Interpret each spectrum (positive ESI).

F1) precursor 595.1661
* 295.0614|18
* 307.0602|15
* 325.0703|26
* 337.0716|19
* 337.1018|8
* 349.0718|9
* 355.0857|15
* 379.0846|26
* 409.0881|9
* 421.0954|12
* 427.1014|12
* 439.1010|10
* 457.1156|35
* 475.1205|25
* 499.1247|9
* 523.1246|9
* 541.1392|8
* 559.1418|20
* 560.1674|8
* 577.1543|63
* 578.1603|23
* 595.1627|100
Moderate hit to Vicenin 2, O1C(CO)C(O)C(O)C(O)C1c1c(O)c(C2OC(CO)C(O)C(O)C2O)c2oc(-c3ccc(O)cc3)cc(=O)c2c1O; C27H30O15 as [M+H]+. The formula is firmer than the structure. The isomer 5,7-dihydroxy-3-(4-hydroxyphenyl)-6,8-bis[3,4,5-trihydroxy-6-(hydroxymethyl)oxan-2-yl]chromen-4-one (O=c1c(-c2ccc(O)cc2)coc2c(C3OC(CO)C(O)C(O)C3O)c(O)c(C3OC(CO)C(O)C(O)C3O)c(O)c12) fits about as well. tR 111 s.
Assigned peaks: 595.1627: C27H31O15+ (precursor); 577.1543: C27H29O14+ (H2O lost); 559.1418: C27H27O13+ (2 H2O lost); 523.1246: C27H23O11+ (H8O4 lost); 499.1247: C25H23O11+ (C2H8O4 lost); 475.1205: C23H23O11+; 427.1014: C22H19O9+; 421.0954: C16H21O13+; 379.0846: C14H19O12+; 355.0857: C12H19O12+; 337.0716: C19H13O6+; 325.0703: C18H13O6+; 307.0602: C18H11O5+; 295.0614: C17H11O5+

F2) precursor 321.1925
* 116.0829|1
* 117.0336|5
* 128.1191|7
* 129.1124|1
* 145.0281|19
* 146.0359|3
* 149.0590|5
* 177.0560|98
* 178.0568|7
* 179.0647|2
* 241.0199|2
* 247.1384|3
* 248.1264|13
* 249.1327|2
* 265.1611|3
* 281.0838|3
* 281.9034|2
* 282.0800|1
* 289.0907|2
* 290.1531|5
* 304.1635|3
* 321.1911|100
Level 3: related to the [M+H]+ ion of Feruloyl agmatine, COc1cc(C=CC(=O)NCCCCN=C(N)N)ccc1O, with +CH2 (+14.0157 Da). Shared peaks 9, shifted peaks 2. Formula C16H24N4O3, [M+H]+. The scaffold is a hypothesis. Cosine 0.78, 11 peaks. tR 111 s.
Assigned peaks: 321.1911: C16H25N4O3+ (precursor); 304.1635: C16H22N3O3+ (NH3 lost); 177.0560: C10H9O3+; 149.0590: C9H9O2+; 145.0281: C9H5O2+; 129.1124: C5H13N4+; 128.1191: C6H14N3+; 117.0336: C8H5O+

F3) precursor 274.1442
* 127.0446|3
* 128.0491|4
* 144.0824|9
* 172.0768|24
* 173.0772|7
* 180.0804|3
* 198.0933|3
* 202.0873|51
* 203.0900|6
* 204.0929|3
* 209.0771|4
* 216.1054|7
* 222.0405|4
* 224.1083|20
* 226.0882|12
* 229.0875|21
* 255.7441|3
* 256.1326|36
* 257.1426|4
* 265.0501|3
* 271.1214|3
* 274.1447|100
Ion C16H20NO3+, likely [M+H]+ of C16H19NO3; structure open. tR 112 s.
Assigned peaks: 274.1447: C16H20NO3+ (precursor); 256.1326: C16H18NO2+ (H2O lost); 229.0875: C14H13O3+ (C2H7N lost); 224.1083: C15H14NO+ (CH6O2 lost); 202.0873: C12H12NO2+ (C4H8O lost); 180.0804: C13H10N+ (C3H10O3 lost); 172.0768: C11H10NO+; 128.0491: C9H6N+
Structure candidates, most likely first: COc1c(CC2OC2(C)C)c(=O)n(C)c2ccccc12 as [M+H]+ (0.14); Edulinine, COc1c(CC(O)C(C)(C)O)c(=O)n(C)c2ccccc12 as [M+H-H2O]+ (0.11); Orijanone, COc1c(CC(=O)C(C)C)c(=O)n(C)c2ccccc12 as [M+H]+ (0.11); COc1c2c(nc3c(C)cccc13)OC(C(C)(C)O)C2 as [M+H]+ (in silico) (0.06); not listed (0.58)

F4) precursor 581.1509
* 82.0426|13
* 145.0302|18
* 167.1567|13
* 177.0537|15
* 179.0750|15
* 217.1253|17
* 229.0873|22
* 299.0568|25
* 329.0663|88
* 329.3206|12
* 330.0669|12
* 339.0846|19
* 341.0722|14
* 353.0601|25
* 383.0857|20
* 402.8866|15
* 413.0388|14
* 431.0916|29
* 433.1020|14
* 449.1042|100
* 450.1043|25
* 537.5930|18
The ion is C26H29O15+. tR 122 s.
Assigned peaks: 449.1042: C21H21O11+; 341.0722: C11H17O12+; 339.0846: C19H15O6+; 329.0663: C17H13O7+; 299.0568: C16H11O6+; 229.0873: C14H13O3+; 177.0537: C10H9O3+

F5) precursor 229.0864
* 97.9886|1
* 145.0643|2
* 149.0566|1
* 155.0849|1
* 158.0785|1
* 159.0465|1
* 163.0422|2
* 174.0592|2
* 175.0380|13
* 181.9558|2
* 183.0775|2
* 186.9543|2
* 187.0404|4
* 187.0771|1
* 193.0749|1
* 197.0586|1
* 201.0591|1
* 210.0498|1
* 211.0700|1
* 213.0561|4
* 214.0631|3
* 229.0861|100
The ion is C14H13O3+. tR 124 s.
Assigned peaks: 229.0861: C14H13O3+ (precursor); 213.0561: C13H9O3+ (CH4 lost); 197.0586: C13H9O2+ (CH4O lost); 187.0404: C11H7O3+ (C3H6 lost); 175.0380: C10H7O3+ (C4H6 lost); 155.0849: C12H11+ (C2H2O3 lost); 145.0643: C10H9O+ (C4H4O2 lost)
Structure candidates for C14H12O3 [M+H]+, most likely first: Seselin, CC1(C)C=Cc2c(ccc3ccc(=O)oc23)O1 (0.10); angenomalin, C=C(C)C1Cc2c(ccc3ccc(=O)oc23)O1 (0.10); 2-prop-1-en-2-yl-2,3-dihydrofuro[2,3-g]chromen-6-one, C=C(C)C1Cc2cc3oc(=O)ccc3cc2O1 (0.07); not listed (0.73)

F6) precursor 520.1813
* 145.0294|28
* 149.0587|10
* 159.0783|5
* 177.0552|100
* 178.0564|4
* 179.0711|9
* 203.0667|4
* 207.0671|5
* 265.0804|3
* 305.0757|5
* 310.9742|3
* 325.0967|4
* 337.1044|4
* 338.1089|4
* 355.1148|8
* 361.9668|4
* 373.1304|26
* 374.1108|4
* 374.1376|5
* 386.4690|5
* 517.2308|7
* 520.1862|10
Ion C25H30NO11+, likely [M+H]+ of C25H29NO11; structure open. tR 130 s.
Assigned peaks: 520.1862: C25H30NO11+ (precursor); 374.1376: C23H20NO4+; 355.1148: C20H19O6+; 179.0711: C10H11O3+; 177.0552: C10H9O3+; 149.0587: C9H9O2+; 145.0294: C9H5O2+
Structure candidates for C25H29NO11 [M+H]+, most likely first: COc1cc(C(O)C(CO)Oc2ccc(C=CC(=O)NC(CCC(=O)O)C(=O)O)cc2OC)ccc1O (in silico) (0.21); not listed (0.79)

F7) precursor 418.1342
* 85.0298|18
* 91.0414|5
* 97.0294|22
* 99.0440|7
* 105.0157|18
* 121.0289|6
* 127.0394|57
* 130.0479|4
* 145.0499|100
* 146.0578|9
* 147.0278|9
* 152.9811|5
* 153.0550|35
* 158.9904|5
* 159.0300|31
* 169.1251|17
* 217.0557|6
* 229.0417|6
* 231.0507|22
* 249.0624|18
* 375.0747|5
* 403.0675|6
Ion C17H24NO11+, likely [M+NH4]+ of C17H20O11; structure open. tR 148 s.
Assigned peaks: 231.0507: C9H11O7+; 217.0557: C5H13O9+; 159.0300: C6H7O5+; 153.0550: C8H9O3+; 147.0278: C5H7O5+; 145.0499: C6H9O4+; 127.0394: C6H7O3+; 121.0289: C7H5O2+; 99.0440: C5H7O2+; 97.0294: C5H5O2+; 85.0298: C4H5O2+
Structure candidates for C17H20O11 [M+NH4]+, most likely first: COC(=O)c1ccccc1OC1OC(COC(=O)CC(=O)O)C(O)C(O)C1O (in silico) (0.11); not listed (0.89)

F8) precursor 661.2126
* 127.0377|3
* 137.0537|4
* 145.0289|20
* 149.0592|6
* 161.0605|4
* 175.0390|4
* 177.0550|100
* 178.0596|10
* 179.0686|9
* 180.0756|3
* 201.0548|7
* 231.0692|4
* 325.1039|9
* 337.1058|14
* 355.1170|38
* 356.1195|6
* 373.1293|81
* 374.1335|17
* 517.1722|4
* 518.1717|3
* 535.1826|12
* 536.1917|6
The ion is C32H37O15+. tR 154 s.
Assigned peaks: 535.1826: C26H31O12+; 373.1293: C20H21O7+; 355.1170: C20H19O6+; 337.1058: C20H17O5+; 325.1039: C19H17O5+; 231.0692: C6H15O9+; 201.0548: C12H9O3+; 179.0686: C10H11O3+; 177.0550: C10H9O3+; 175.0390: C10H7O3+; 149.0592: C9H9O2+; 145.0289: C9H5O2+

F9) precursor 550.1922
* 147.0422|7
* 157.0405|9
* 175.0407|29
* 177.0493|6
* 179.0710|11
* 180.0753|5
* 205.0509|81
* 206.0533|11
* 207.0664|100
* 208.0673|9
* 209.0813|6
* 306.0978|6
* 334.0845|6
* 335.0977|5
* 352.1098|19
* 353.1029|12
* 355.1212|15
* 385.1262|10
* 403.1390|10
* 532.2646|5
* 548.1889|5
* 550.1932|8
Ion C26H32NO12+, likely [M+H]+ of C26H31NO12; structure open. tR 160 s.
Assigned peaks: 403.1390: C21H23O8+; 385.1262: C21H21O7+; 355.1212: C13H23O11+; 353.1029: C20H17O6+; 335.0977: C13H19O10+; 306.0978: C15H16NO6+; 209.0813: C11H13O4+; 207.0664: C11H11O4+; 205.0509: C11H9O4+; 179.0710: C10H11O3+
Structure candidates for C26H31NO12 [M+H]+, most likely first: COc1cc(C(O)C(CO)Oc2c(OC)cc(C=CC(=O)NC(CCC(=O)O)C(=O)O)cc2OC)ccc1O (in silico) (0.15); not listed (0.85)

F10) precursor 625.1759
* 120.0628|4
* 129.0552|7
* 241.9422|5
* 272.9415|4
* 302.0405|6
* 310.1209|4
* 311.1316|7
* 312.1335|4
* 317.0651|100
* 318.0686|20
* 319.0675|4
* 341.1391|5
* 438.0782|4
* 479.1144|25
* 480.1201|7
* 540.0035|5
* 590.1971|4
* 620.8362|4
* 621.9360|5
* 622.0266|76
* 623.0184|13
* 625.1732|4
The ion is C28H33O16+. tR 163 s.
Assigned peaks: 625.1732: C28H33O16+ (precursor); 479.1144: C22H23O12+; 341.1391: C20H21O5+; 317.0651: C16H13O7+; 311.1316: C12H23O9+; 129.0552: C6H9O3+

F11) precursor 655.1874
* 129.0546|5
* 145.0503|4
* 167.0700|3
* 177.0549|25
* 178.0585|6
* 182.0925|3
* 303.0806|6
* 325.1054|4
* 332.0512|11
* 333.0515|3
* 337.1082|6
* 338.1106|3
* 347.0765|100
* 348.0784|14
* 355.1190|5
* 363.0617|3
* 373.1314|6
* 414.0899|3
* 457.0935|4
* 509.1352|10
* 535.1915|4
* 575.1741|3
The ion is C29H35O17+. tR 165 s.
Assigned peaks: 373.1314: C13H25O12+; 355.1190: C20H19O6+; 347.0765: C17H15O8+; 337.1082: C20H17O5+; 177.0549: C10H9O3+; 145.0503: C6H9O4+; 129.0546: C6H9O3+

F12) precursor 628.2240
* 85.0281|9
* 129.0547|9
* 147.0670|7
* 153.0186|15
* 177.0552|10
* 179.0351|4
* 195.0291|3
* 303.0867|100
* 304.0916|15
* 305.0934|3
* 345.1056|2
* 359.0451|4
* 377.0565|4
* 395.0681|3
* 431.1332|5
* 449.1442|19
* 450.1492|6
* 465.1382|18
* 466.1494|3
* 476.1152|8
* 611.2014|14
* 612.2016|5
[M+NH4]+ of C28H34O15: Hesperidin, COc1ccc(C2CC(=O)c3c(O)cc(OC4OC(COC5OC(C)C(O)C(O)C5O)C(O)C(O)C4O)cc3O2)cc1O, or an isomer much like it. tR 167 s.
Assigned peaks: 611.2014: C28H35O15+ (NH3 lost); 465.1382: C22H25O11+; 449.1442: C22H25O10+; 431.1332: C22H23O9+; 303.0867: C16H15O6+; 177.0552: C10H9O3+; 153.0186: C7H5O4+; 129.0547: C6H9O3+; 85.0281: C4H5O2+
Structure candidates for C28H34O15 [M+NH4]+, most likely first: Hesperidin, COc1ccc(C2CC(=O)c3c(O)cc(OC4OC(COC5OC(C)C(O)C(O)C5O)C(O)C(O)C4O)cc3O2)cc1O (0.36); Neohesperidin, COc1ccc(C2CC(=O)c3c(O)cc(OC4OC(CO)C(O)C(O)C4OC4OC(C)C(O)C(O)C4O)cc3O2)cc1O (0.11); Clematin, COc1cc(C2CC(=O)c3c(O)cc(OC4OC(COC5OC(C)C(O)C(O)C5O)C(O)C(O)C4O)cc3O2)ccc1O (0.04); not listed (0.49)

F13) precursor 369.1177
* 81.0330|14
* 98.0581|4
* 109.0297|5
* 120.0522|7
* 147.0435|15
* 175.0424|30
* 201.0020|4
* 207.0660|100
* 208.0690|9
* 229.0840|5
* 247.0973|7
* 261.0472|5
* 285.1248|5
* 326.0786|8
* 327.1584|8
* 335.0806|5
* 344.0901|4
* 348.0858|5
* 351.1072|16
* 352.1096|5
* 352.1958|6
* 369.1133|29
Ion C17H21O9+, likely [M+H]+ of C17H20O9; structure open. tR 169 s.
Assigned peaks: 369.1133: C17H21O9+ (precursor); 351.1072: C17H19O8+ (H2O lost); 247.0973: C14H15O4+; 229.0840: C14H13O3+; 207.0660: C11H11O4+; 201.0020: C7H5O7+; 147.0435: C9H7O2+; 109.0297: C6H5O2+; 81.0330: C5H5O+

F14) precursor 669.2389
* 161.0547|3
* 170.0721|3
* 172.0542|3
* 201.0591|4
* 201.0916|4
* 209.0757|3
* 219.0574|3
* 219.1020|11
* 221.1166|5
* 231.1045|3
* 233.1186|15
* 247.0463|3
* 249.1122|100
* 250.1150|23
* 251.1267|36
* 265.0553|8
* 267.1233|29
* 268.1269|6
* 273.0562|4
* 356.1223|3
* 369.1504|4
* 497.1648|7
Ion C31H41O16+, likely [M+H]+ of C31H40O16; structure open. tR 171 s.
Assigned peaks: 497.1648: C23H29O12+; 267.1233: C14H19O5+; 265.0553: C9H13O9+; 251.1267: C14H19O4+; 249.1122: C14H17O4+; 233.1186: C14H17O3+; 221.1166: C13H17O3+; 219.1020: C13H15O3+; 201.0916: C13H13O2+
Structure candidates for C31H40O16 [M+H]+, most likely first: COc1cc(C2c3c(cc(OC)c(O)c3OC)CC(CO)C2COC2OC(COC(=O)CC(=O)O)C(O)C(O)C2O)cc(OC)c1O (in silico) (0.16); COc1cc(C2c3c(cc(OC)c(O)c3OC)CC(COC3OC(COC(=O)CC(=O)O)C(O)C(O)C3O)C2CO)cc(OC)c1O (in silico) (0.04); not listed (0.80)

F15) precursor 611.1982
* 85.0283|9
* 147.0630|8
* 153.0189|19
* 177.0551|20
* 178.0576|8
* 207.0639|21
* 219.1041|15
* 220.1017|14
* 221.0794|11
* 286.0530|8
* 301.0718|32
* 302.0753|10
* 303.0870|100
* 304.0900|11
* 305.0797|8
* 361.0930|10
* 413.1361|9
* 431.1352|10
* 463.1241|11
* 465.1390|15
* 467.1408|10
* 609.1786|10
[M+H]+ of C28H34O15: Hesperidin, COc1ccc(C2CC(=O)c3c(O)cc(OC4OC(COC5OC(C)C(O)C(O)C5O)C(O)C(O)C4O)cc3O2)cc1O, or an isomer much like it. tR 175 s.
Assigned peaks: 467.1408: C18H27O14+; 465.1390: C22H25O11+; 463.1241: C22H23O11+; 431.1352: C22H23O9+; 413.1361: C26H21O5+; 361.0930: C18H17O8+; 305.0797: C19H13O4+; 303.0870: C16H15O6+; 301.0718: C16H13O6+; 221.0794: C12H13O4+; 207.0639: C11H11O4+; 177.0551: C10H9O3+; 153.0189: C7H5O4+; 85.0283: C4H5O2+
Structure candidates for C28H34O15 [M+H]+, most likely first: Neohesperidin, COc1ccc(C2CC(=O)c3c(O)cc(OC4OC(CO)C(O)C(O)C4OC4OC(C)C(O)C(O)C4O)cc3O2)cc1O (0.16); Hesperidin, COc1ccc(C2CC(=O)c3c(O)cc(OC4OC(COC5OC(C)C(O)C(O)C5O)C(O)C(O)C4O)cc3O2)cc1O (0.07); COc1ccc(C=CC(=O)c2c(O)cc(OC3OC(CO)C(O)C(O)C3OC3OC(C)C(O)C(O)C3O)cc2O)cc1O (0.04); not listed (0.73)

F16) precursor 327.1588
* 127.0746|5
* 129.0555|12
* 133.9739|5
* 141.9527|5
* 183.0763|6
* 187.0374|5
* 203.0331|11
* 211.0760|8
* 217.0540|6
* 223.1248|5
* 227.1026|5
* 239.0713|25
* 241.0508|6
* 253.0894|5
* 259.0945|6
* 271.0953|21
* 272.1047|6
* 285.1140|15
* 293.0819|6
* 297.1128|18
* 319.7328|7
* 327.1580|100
The ion is C20H23O4+. tR 176 s.
Assigned peaks: 327.1580: C20H23O4+ (precursor); 297.1128: C18H17O4+ (C2H6 lost); 285.1140: C17H17O4+ (C3H6 lost); 271.0953: C16H15O4+ (C4H8 lost); 259.0945: C15H15O4+ (C5H8 lost); 241.0508: C14H9O4+ (C6H14 lost); 239.0713: C15H11O3+ (C5H12O lost); 211.0760: C14H11O2+; 203.0331: C11H7O4+; 187.0374: C11H7O3+; 129.0555: C6H9O3+; 127.0746: C7H11O2+

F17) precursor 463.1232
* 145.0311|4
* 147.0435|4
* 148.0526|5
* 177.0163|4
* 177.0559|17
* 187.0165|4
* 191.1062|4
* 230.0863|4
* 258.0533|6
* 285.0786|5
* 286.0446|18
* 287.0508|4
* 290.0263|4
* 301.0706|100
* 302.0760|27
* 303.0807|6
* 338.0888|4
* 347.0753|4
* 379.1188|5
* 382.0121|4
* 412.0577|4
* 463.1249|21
The ion is C22H23O11+. May be an in-source fragment. tR 177 s.
Assigned peaks: 463.1249: C22H23O11+ (precursor); 301.0706: C16H13O6+; 177.0559: C10H9O3+; 147.0435: C9H7O2+

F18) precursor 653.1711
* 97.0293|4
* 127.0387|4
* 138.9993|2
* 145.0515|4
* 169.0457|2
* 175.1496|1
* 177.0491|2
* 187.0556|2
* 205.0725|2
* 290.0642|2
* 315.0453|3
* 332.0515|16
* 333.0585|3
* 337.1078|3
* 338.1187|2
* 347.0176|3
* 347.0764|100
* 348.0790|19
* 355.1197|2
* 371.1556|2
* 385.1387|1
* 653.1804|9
The ion is C29H33O17+. tR 178 s.
Assigned peaks: 347.0764: C17H15O8+; 127.0387: C6H7O3+; 97.0293: C5H5O2+

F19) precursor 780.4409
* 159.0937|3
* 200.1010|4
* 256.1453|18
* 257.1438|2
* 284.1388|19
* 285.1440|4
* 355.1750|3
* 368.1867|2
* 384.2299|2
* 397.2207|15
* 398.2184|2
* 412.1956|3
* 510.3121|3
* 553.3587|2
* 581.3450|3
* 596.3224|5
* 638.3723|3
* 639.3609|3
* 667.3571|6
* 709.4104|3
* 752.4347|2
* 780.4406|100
Ion C39H58N9O8+, likely [M+H]+ of C39H57N9O8; structure open. tR 283 s.

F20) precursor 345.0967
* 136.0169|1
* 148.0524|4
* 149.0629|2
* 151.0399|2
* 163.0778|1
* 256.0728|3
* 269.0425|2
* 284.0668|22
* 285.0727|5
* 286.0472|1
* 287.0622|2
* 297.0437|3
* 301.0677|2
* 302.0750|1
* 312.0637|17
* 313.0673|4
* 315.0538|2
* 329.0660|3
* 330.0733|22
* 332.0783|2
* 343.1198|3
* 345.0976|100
Ion C18H17O7+, likely [M+H]+ of C18H16O7; structure open. tR 292 s.
Assigned peaks: 345.0976: C18H17O7+ (precursor); 329.0660: C17H13O7+ (CH4 lost); 301.0677: C16H13O6+ (C2H4O lost); 269.0425: C15H9O5+ (C3H8O2 lost); 151.0399: C8H7O3+
Structure candidates for C18H16O7 [M+H]+, most likely first: Cirsilineol, COc1cc(-c2cc(=O)c3c(O)c(OC)c(OC)cc3o2)ccc1O (0.50); Eupatorin, COc1ccc(-c2cc(=O)c3c(O)c(OC)c(OC)cc3o2)cc1O (0.31); not listed (0.19)

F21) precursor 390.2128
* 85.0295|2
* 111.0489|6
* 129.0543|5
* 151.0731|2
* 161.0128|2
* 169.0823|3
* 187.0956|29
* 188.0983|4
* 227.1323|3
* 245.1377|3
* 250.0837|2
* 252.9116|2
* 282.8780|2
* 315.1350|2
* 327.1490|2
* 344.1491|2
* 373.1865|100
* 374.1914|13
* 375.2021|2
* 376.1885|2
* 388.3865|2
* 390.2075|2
Ion C18H32NO8+, likely [M+NH4]+ of C18H28O8; structure open. tR 314 s.
Assigned peaks: 390.2075: C18H32NO8+ (precursor); 373.1865: C18H29O8+ (NH3 lost); 187.0956: C9H15O4+; 129.0543: C6H9O3+
Structure candidates for C18H28O8 [M+NH4]+, most likely first: O=C1CCCCC(=O)OCCCOC(=O)CCCCC(=O)OCCCO1 (in silico) (0.09); CC1COC(=O)CCCCC(=O)OC(C)COC(=O)CCCCC(=O)O1 (in silico) (0.05); CC1COC(=O)CCCCC(=O)OCC(C)OC(=O)CCCCC(=O)O1 (in silico) (0.03); not listed (0.83)

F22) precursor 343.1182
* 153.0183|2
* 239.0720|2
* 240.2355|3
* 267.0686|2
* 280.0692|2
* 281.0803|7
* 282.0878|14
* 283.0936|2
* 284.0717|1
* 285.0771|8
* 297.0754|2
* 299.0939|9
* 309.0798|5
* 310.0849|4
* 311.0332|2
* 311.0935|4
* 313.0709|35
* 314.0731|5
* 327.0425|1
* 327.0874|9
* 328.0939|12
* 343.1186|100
C19H18O6, [M+H]+: Scutellarein tetramethyl ether or an isomer (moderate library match). COc1ccc(-c2cc(=O)c3c(OC)c(OC)c(OC)cc3o2)cc1. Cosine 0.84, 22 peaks. tR 316 s.
Assigned peaks: 343.1186: C19H19O6+ (precursor); 327.0874: C18H15O6+ (CH4 lost); 313.0709: C17H13O6+ (C2H6 lost); 311.0935: C18H15O5+ (CH4O lost); 299.0939: C17H15O5+ (C2H4O lost); 297.0754: C17H13O5+ (C2H6O lost); 285.0771: C16H13O5+ (C3H6O lost); 281.0803: C17H13O4+ (C2H6O2 lost); 239.0720: C15H11O3+; 153.0183: C7H5O4+

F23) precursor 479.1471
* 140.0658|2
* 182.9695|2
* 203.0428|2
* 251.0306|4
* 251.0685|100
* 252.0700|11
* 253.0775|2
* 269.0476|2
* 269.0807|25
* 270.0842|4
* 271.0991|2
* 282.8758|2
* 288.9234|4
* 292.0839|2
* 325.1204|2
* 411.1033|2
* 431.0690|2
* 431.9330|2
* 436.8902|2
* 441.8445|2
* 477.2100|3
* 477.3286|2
The ion is C28H24NaO6+. tR 328 s.
Assigned peaks: 269.0807: C16H13O4+

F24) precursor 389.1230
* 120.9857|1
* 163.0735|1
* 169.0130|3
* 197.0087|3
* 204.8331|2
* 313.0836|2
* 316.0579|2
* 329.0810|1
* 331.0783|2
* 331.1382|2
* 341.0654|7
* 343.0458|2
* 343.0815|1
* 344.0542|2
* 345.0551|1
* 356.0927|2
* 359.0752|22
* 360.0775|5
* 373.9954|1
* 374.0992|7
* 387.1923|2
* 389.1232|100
[M+H]+ of C20H20O8: 5-Demethylnobiletin, COc1ccc(-c2cc(=O)c3c(O)c(OC)c(OC)c(OC)c3o2)cc1OC, or an isomer much like it. tR 358 s.
Assigned peaks: 389.1232: C20H21O8+ (precursor); 359.0752: C18H15O8+ (C2H6 lost); 343.0815: C18H15O7+ (C2H6O lost); 341.0654: C18H13O7+ (C2H8O lost); 331.0783: C17H15O7+ (C3H6O lost); 197.0087: C8H5O6+; 169.0130: C7H5O5+
Structure candidates for C20H20O8 [M+H]+, most likely first: 5-Demethylnobiletin, COc1ccc(-c2cc(=O)c3c(O)c(OC)c(OC)c(OC)c3o2)cc1OC (0.42); UNII-8YB4C23QVN, COc1ccc(-c2cc(=O)c3c(OC)c(OC)c(O)c(OC)c3o2)cc1OC (0.07); not listed (0.51)

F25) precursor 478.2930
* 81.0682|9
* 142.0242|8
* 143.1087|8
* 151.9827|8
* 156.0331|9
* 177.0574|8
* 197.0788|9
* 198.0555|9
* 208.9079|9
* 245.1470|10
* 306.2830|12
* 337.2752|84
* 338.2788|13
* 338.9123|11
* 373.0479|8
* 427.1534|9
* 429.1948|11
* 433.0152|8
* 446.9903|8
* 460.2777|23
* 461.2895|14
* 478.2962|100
[M+H]+ of LPE 18:2, C23H44NO7P (rule-based lipid annotation). tR 413 s.
Assigned peaks: 478.2962: C23H45NO7P+ (precursor); 460.2777: C23H43NO6P+ (H2O lost); 337.2752: C21H37O3+; 198.0555: C12H8NO2+; 197.0788: C10H13O4+

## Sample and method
Organism or sample type: Citrus sinensis
Instrument: maXis 4G
Study design: Citrus trees in groves affected by huanglongbing (HLB, citrus greening) were sampled for leaves, roots and budwood, and extracted with ethanol for untargeted metabolomics. The design compares tissues and disease ratings across rootstocks, scions and groves.
Preparation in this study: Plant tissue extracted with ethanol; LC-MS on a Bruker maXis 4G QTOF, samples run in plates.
Strain: Valencia
Genotype: rootstock: Swingle
Health: Sick
Hlb disease rating: 3
Material: Budwood
Dataset: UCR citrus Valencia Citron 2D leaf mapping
